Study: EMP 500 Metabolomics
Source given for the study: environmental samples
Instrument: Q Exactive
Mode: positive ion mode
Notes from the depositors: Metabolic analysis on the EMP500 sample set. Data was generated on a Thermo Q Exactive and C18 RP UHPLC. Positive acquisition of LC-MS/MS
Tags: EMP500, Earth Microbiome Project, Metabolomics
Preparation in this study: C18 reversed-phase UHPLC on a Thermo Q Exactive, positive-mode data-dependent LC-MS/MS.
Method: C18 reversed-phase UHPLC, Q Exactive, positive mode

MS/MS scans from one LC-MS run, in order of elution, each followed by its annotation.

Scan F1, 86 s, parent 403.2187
70.065: 16 C4H8N+; 72.081: 91 C4H10N+; 84.081: 10 C5H10N+; 86.096: 100 C5H12N+; 129.102: 10 C6H13N2O+; 175.108: 27 C7H15N2O3+; 187.108: 19 C8H15N2O3+; 201.123: 12 C9H17N2O3+; 215.102: 10 C9H15N2O4+; 229.118: 21 C10H17N2O4+
What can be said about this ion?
Ion C17H31N4O7+, likely [M+H]+ of C17H30N4O7; structure open. Likely class: Polypeptides.

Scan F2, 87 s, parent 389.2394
70.065: 24 C4H8N+; 72.081: 53 C4H10N+; 84.081: 18 C5H10N+; 86.096: 100 C5H12N+; 129.102: 37 C6H13N2O+; 143.118: 18 C7H15N2O+; 159.113: 15 C7H15N2O2+; 173.129: 22 C8H17N2O2+; 187.108: 13 C8H15N2O3+; 201.123: 14 C9H17N2O3+
Best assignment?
Ion C17H33N4O6+, likely [M+H]+ of C17H32N4O6; structure open. Likely class: Polypeptides.

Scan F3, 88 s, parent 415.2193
70.065: 100 C4H8N+; 72.081: 33 C4H10N+; 84.081: 19 C5H10N+; 86.096: 57 C5H12N+; 89.060: 23 C4H9O2+; 102.055: 16 C4H8NO2+; 116.071: 30 C5H10NO2+; 129.102: 21 C6H13N2O+; 143.118: 26 C7H15N2O+; 229.154: 80 C11H21N2O3+
Annotation?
Ion C18H31N4O7+, likely [M+H]+ of C18H30N4O7; structure open.

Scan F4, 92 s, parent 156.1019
69.070: 24 C5H9+; 72.081: 18 C4H10N+; 72.937: 17; 95.085: 23 C7H11+; 97.065: 16 C6H9O+; 110.096: 27 C7H12N+; 113.964: 28; 131.974: 16; 138.091: 29 C8H12NO+; 156.102: 100 C8H14NO2+ (precursor)
Annotation?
The ion is C8H14NO2+.
Ranked candidates for C8H13NO2 [M+H]+: C=C1CC(N)C(C(=O)O)C1C 10% | Bemegride, CCC1(C)CC(=O)NC(=O)C1 4% | other 86%

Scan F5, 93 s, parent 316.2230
70.065: 17 C4H8N+; 72.081: 86 C4H10N+; 84.081: 19 C5H10N+; 86.096: 100 C5H12N+; 102.091: 27 C5H12NO+; 116.071: 18 C5H10NO2+; 129.102: 15 C6H13N2O+; 171.149: 54 C9H19N2O+; 199.144: 20 C10H19N2O2+; 199.180: 16 C11H23N2O+
Identity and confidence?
Ion C15H30N3O4+, likely [M+H]+ of C15H29N3O4; structure open.

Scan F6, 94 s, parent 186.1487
69.034: 40 C4H5O+; 84.081: 39 C5H10N+; 86.096: 82 C5H12N+; 100.112: 80 C6H14N+; 112.076: 35 C6H10NO+; 126.091: 50 C7H12NO+; 129.102: 51; 154.086: 41; 168.138: 45 C10H18NO+; 186.149: 100 C10H20NO2+ (precursor)
Best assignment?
Ion C10H20NO2+, likely [M+H]+ of C10H19NO2; structure open.
Ranked candidates for C10H19NO2 [M+H]+: 2-(Diethylamino)ethyl methacrylate, C=C(C)C(=O)OCCN(CC)CC 33% | 2,2-dimethyl-1-propylpyrrolidine-3-carboxylic acid, CCCN1CCC(C(=O)O)C1(C)C 4% | other 63%

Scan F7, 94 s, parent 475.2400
70.065: 29 C4H8N+; 72.081: 88 C4H10N+; 84.044: 14 C4H6NO+; 86.096: 100 C5H12N+; 102.055: 23 C4H8NO2+; 129.102: 14 C6H13N2O+; 136.076: 16 C8H10NO+; 201.123: 36 C9H17N2O3+; 229.118: 29 C10H17N2O4+; 243.134: 18 C11H19N2O4+
Best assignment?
Ion C20H35N4O9+, likely [M+H]+ of C20H34N4O9; structure open. Likely class: Polypeptides.

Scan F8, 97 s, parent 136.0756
56.965: 3; 91.054: 100 C7H7+; 92.058: 4; 136.076: 29 C8H10NO+ (precursor)
Annotation?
The ion is C8H10NO+. Likely class: Benzene and substituted derivatives. May be an in-source fragment.

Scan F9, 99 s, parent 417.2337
70.065: 18 C4H8N+; 72.081: 96 C4H10N+; 86.096: 100 C5H12N+; 102.055: 18 C4H8NO2+; 129.102: 13 C6H13N2O+; 132.102: 21 C6H14NO2+; 143.118: 19 C7H15N2O+; 187.072: 13 C7H11N2O4+; 201.123: 40 C9H17N2O3+; 229.118: 29 C10H17N2O4+
Identity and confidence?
Ion C18H33N4O7+, likely [M+H]+ of C18H32N4O7; structure open. Likely class: Polypeptides.

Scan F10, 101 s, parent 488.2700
70.065: 19 C4H8N+; 72.081: 53 C4H10N+; 84.044: 17 C4H6NO+; 84.081: 14 C5H10N+; 86.096: 100 C5H12N+; 129.102: 13 C6H13N2O+; 197.128: 13 C10H17N2O2+; 201.123: 17 C9H17N2O3+; 229.118: 19 C10H17N2O4+; 243.134: 27 C11H19N2O4+
Identity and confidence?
Ion C21H38N5O8+, likely [M+H]+ of C21H37N5O8; structure open.

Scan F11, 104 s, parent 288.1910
70.065: 12 C4H8N+; 72.081: 100 C4H10N+; 84.081: 14 C5H10N+; 86.096: 59 C5H12N+; 129.102: 27 C6H13N2O+; 130.050: 21 C5H8NO3+; 132.102: 26 C6H14NO2+; 143.118: 15 C7H15N2O+; 157.097: 21 C7H13N2O2+; 189.123: 24 C8H17N2O3+
Annotation?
Ion C13H26N3O4+, likely [M+H]+ of C13H25N3O4; structure open.
Ranked candidates for C13H25N3O4 [M+H]+: Val-Gly-Ile, CCC(C)C(NC(=O)CNC(=O)C(N)C(C)C)C(=O)O 36% | Val-Gly-Leu, CC(C)CC(NC(=O)CNC(=O)C(N)C(C)C)C(=O)O 9% | other 55%

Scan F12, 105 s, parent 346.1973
70.065: 18 C4H8N+; 72.081: 100 C4H10N+; 84.081: 12 C5H10N+; 86.096: 57 C5H12N+; 132.102: 18 C6H14NO2+; 169.097: 15 C8H13N2O2+; 187.108: 29 C8H15N2O3+; 201.123: 15 C9H17N2O3+; 215.103: 30 C9H15N2O4+; 247.129: 21 C10H19N2O5+
What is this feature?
Ion C15H28N3O6+, likely [M+H]+ of C15H27N3O6; structure open. Likely class: Polypeptides.
Ranked candidates for C15H27N3O6 [M+H]+: Val-Asp-Ile, CCC(C)C(NC(=O)C(CC(=O)O)NC(=O)C(N)C(C)C)C(=O)O 9% | Val-Asp-Leu, CC(C)CC(NC(=O)C(CC(=O)O)NC(=O)C(N)C(C)C)C(=O)O 7% | other 84%

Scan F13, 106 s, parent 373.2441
70.065: 9 C4H8N+; 72.081: 14 C4H10N+; 84.081: 7 C5H10N+; 86.096: 100 C5H12N+; 129.102: 8 C6H13N2O+; 132.102: 6 C6H14NO2+; 143.118: 6 C7H15N2O+; 157.134: 38 C8H17N2O+; 185.128: 18 C9H17N2O2+; 189.123: 27 C8H17N2O3+
Identity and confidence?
Ion C17H33N4O5+, likely [M+H]+ of C17H32N4O5; structure open. Likely class: Polypeptides.

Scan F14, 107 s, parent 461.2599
70.065: 15 C4H8N+; 72.081: 27 C4H10N+; 74.060: 10 C3H8NO+; 86.096: 100 C5H12N+; 173.128: 18 C8H17N2O2+; 201.123: 21 C9H17N2O3+; 203.102: 14 C8H15N2O4+; 215.139: 12 C10H19N2O3+; 231.097: 23 C9H15N2O5+; 231.170: 10 C11H23N2O3+
Annotation?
Ion C20H37N4O8+, likely [M+H]+ of C20H36N4O8; structure open.

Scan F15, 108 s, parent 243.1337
70.065: 18 C4H8N+; 72.081: 5 C4H10N+; 84.044: 68 C4H6NO+; 86.096: 100 C5H12N+; 129.066: 7 C5H9N2O2+; 129.102: 4; 132.102: 70 C6H14NO2+; 141.066: 6; 197.128: 53 C10H17N2O2+; 243.134: 11 C11H19N2O4+ (precursor)
Annotation?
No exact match. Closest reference: Pyroglutamylvaline, CC(C)C(NC(=O)C1CCC(=O)N1)C(=O)O ([M+H]+ 229.1183), shifted by +14.0157 (+CH2). 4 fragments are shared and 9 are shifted. Likely C11H18N2O4, observed as [M+H]+. Suggests one more CH2 (methylated form or homolog). The scaffold is a hypothesis.

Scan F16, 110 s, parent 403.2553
70.065: 27 C4H8N+; 72.081: 28 C4H10N+; 74.060: 13 C3H8NO+; 86.096: 100 C5H12N+; 120.081: 15 C8H10N+; 129.102: 17 C6H13N2O+; 143.118: 24 C7H15N2O+; 173.128: 26 C8H17N2O2+; 201.123: 15 C9H17N2O3+; 203.139: 12 C9H19N2O3+
Which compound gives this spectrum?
Ion C18H35N4O6+, likely [M+H]+ of C18H34N4O6; structure open. Likely class: Polypeptides.

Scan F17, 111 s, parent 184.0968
84.960: 12; 96.081: 4 C6H10N+; 110.060: 15 C6H8NO+; 113.964: 7; 117.980: 6; 122.096: 5 C8H12N+; 124.076: 100 C7H10NO+; 138.091: 26 C8H12NO+; 166.086: 30 C9H12NO2+; 184.097: 72 C9H14NO3+ (precursor)
What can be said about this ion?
Ion C9H14NO3+, likely [M+H]+ of C9H13NO3; structure open.
Ranked candidates for C9H13NO3 [M+H]+: CC1(C)OC(=O)C2C(=O)NCCC21 7% | O=C(O)CC12CCCN1C(=O)CC2 (in silico) 4% | other 89%

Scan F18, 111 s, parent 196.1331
94.065: 16 C6H8N+; 108.081: 5 C7H10N+; 112.076: 5 C6H10NO+; 133.101: 4; 140.070: 100 C7H10NO2+; 141.074: 3; 150.128: 33 C10H16N+; 178.123: 62 C11H16NO+; 179.126: 3; 196.133: 51 C11H18NO2+ (precursor)
Annotation?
The ion is C11H18NO2+.

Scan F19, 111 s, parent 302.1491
70.065: 23; 86.096: 21; 114.055: 22; 116.071: 24; 132.081: 21 C9H10N+; 143.118: 29; 159.092: 100 C10H11N2+; 170.060: 26 C11H8NO+; 239.070: 19; 285.123: 50 C16H17N2O3+
Which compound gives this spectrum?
C16H19N3O3, [M+H]+: trp-pro or an isomer (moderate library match). NC(Cc1c[nH]c2ccccc12)C(=O)N1CCCC1C(=O)O. Class: Organic acids and derivatives > Carboxylic acids and derivatives.

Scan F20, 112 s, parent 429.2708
70.065: 79 C4H8N+; 72.081: 8 C4H10N+; 86.096: 13 C5H12N+; 101.071: 4 C4H9N2O+; 173.128: 23 C8H17N2O2+; 187.144: 4 C9H19N2O2+; 201.123: 5 C9H17N2O3+; 215.139: 11 C10H19N2O3+; 229.155: 100 C11H21N2O3+; 230.158: 6
Best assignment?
Ion C20H37N4O6+, likely [M+H]+ of C20H36N4O6; structure open.
Ranked candidates for C20H36N4O6 [M+H]+: CCC(C)C(NC(=O)C1CCCN1C(=O)C(NC(=O)C(N)C(C)O)C(C)C)C(=O)O (in silico) 9% | CC(C)CC(NC(=O)C1CCCN1C(=O)C(NC(=O)C(N)C(C)O)C(C)C)C(=O)O (in silico) 3% | other 88%

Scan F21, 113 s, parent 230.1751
70.065: 21 C4H8N+; 72.081: 9 C4H10N+; 86.096: 9 C5H12N+; 100.112: 52 C6H14N+; 127.033: 4; 137.096: 6 C9H13O+; 142.086: 4 C7H12NO2+; 183.102: 9; 212.128: 10; 230.175: 100 C12H24NO3+ (precursor)
Best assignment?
Ion C12H24NO3+, likely [M+H]+ of C12H23NO3; structure open.

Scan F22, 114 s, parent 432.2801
70.065: 18; 72.081: 19; 86.096: 81; 89.060: 100 C4H9O2+; 120.081: 8; 132.102: 9; 133.086: 65 C6H13O3+; 164.071: 11 C9H10NO2+; 177.112: 19 C8H17O4+; 415.254: 13 C18H39O10+
What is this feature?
The ion is C18H42NO10+. Likely class: Organooxygen compounds.

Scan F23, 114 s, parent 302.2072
70.065: 15 C4H8N+; 84.081: 8 C5H10N+; 86.096: 100 C5H12N+; 116.071: 18 C5H10NO2+; 120.081: 11 C8H10N+; 132.102: 10 C6H14NO2+; 143.118: 29 C7H15N2O+; 159.092: 11 C10H11N2+; 171.113: 11 C8H15N2O2+; 189.123: 8 C8H17N2O3+
Identity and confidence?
Ion C14H28N3O4+, likely [M+H]+ of C14H27N3O4; structure open.
Ranked candidates for C14H27N3O4 [M+H]+: CC(C)CC(N)C(=O)NCC(=O)NC(CC(C)C)C(=O)O 13% | Leu-Gly-Ile, CCC(C)C(NC(=O)CNC(=O)C(N)CC(C)C)C(=O)O 8% | Ile-Gly-Leu, CCC(C)C(N)C(=O)NCC(=O)NC(CC(C)C)C(=O)O 7% | Ile-Gly-Ile, CCC(C)C(N)C(=O)NCC(=O)NC(C(=O)O)C(C)CC 5% | other 67%

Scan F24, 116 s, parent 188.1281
69.070: 12 C5H9+; 83.086: 5 C6H11+; 95.085: 7 C7H11+; 96.081: 5 C6H10N+; 110.060: 11 C6H8NO+; 110.096: 48 C7H12N+; 138.091: 100 C8H12NO+; 140.107: 12 C8H14NO+; 156.102: 38 C8H14NO2+; 170.117: 48 C9H16NO2+
What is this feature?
Ion C9H18NO3+, likely [M+H]+ of C9H17NO3; structure open.

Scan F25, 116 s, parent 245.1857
69.070: 6 C5H9+; 72.081: 9 C4H10N+; 86.096: 100 C5H12N+; 132.102: 22 C6H14NO2+; 147.080: 8; 165.091: 19; 177.022: 7; 193.086: 7; 202.123: 5; 211.096: 12
Identity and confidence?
Ion C12H25N2O3+, likely [M+H]+ of C12H24N2O3; structure open. Likely class: Carboxylic acids and derivatives.
Ranked candidates for C12H24N2O3 [M+H]+: H-Leu-Ile-OH, CCC(C)C(NC(=O)C(N)CC(C)C)C(=O)O 21% | Leucylleucine, CC(C)CC(N)C(=O)NC(CC(C)C)C(=O)O 3% | other 76%

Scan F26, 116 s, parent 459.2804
70.065: 20 C4H8N+; 72.081: 80 C4H10N+; 86.096: 100 C5H12N+; 171.149: 19 C9H19N2O+; 197.128: 13 C10H17N2O2+; 201.123: 23 C9H17N2O3+; 215.139: 12 C10H19N2O3+; 229.118: 36 C10H17N2O4+; 231.170: 18 C11H23N2O3+; 243.134: 25 C11H19N2O4+
What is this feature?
Ion C21H39N4O7+, likely [M+H]+ of C21H38N4O7; structure open. Likely class: Polypeptides.
Ranked candidates for C21H38N4O7 [M+H]+: CC(C)CC(NC(=O)C(NC(=O)C(N)CCC(=O)O)C(C)C)C(=O)NC(C(=O)O)C(C)C (in silico) 16% | other 84%

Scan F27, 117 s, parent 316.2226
70.065: 3; 72.081: 3; 86.096: 100 C5H12N+; 120.081: 4; 128.071: 4; 132.102: 7 C6H14NO2+; 157.134: 100 C8H17N2O+; 158.137: 3; 185.128: 30 C9H17N2O2+; 203.139: 3
What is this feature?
Ion C15H30N3O4+, likely [M+H]+ of C15H29N3O4; structure open.
Ranked candidates for C15H29N3O4 [M+H]+: Ala-Ile-Ile, CCC(C)C(NC(=O)C(NC(=O)C(C)N)C(C)CC)C(=O)O 8% | Ala-Ile-Leu, CCC(C)C(NC(=O)C(C)N)C(=O)NC(CC(C)C)C(=O)O 6% | Ala-Leu-Ile, CCC(C)C(NC(=O)C(CC(C)C)NC(=O)C(C)N)C(=O)O 5% | Ala-Leu-Leu, CC(C)CC(NC(=O)C(CC(C)C)NC(=O)C(C)N)C(=O)O 3% | other 78%

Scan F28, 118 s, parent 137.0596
55.018: 53 C3H3O+; 79.054: 28 C6H7+; 81.034: 18 C5H5O+; 81.070: 100 C6H9+; 82.073: 4; 91.054: 36 C7H7+; 92.058: 5; 109.065: 32 C7H9O+; 110.096: 6; 137.060: 42 C8H9O2+ (precursor)
Which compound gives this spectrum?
The ion is C8H9O2+.

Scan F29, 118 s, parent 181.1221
57.070: 24 C4H9+; 83.049: 30 C5H7O+; 97.065: 17 C6H9O+; 125.060: 100 C7H9O2+; 135.044: 46; 136.076: 26; 138.091: 19; 163.112: 86 C11H15O+; 164.071: 23; 181.122: 35 C11H17O2+ (precursor)
What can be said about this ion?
The ion is C11H17O2+.

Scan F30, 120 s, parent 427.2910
70.065: 100 C4H8N+; 72.081: 49 C4H10N+; 86.096: 53 C5H12N+; 116.071: 23 C5H10NO2+; 120.081: 13 C8H10N+; 171.149: 11 C9H19N2O+; 185.165: 23 C10H21N2O+; 213.160: 23 C11H21N2O2+; 215.139: 48 C10H19N2O3+; 229.155: 78 C11H21N2O3+
Best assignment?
Ion C21H39N4O5+, likely [M+H]+ of C21H38N4O5; structure open. Likely class: Polypeptides.
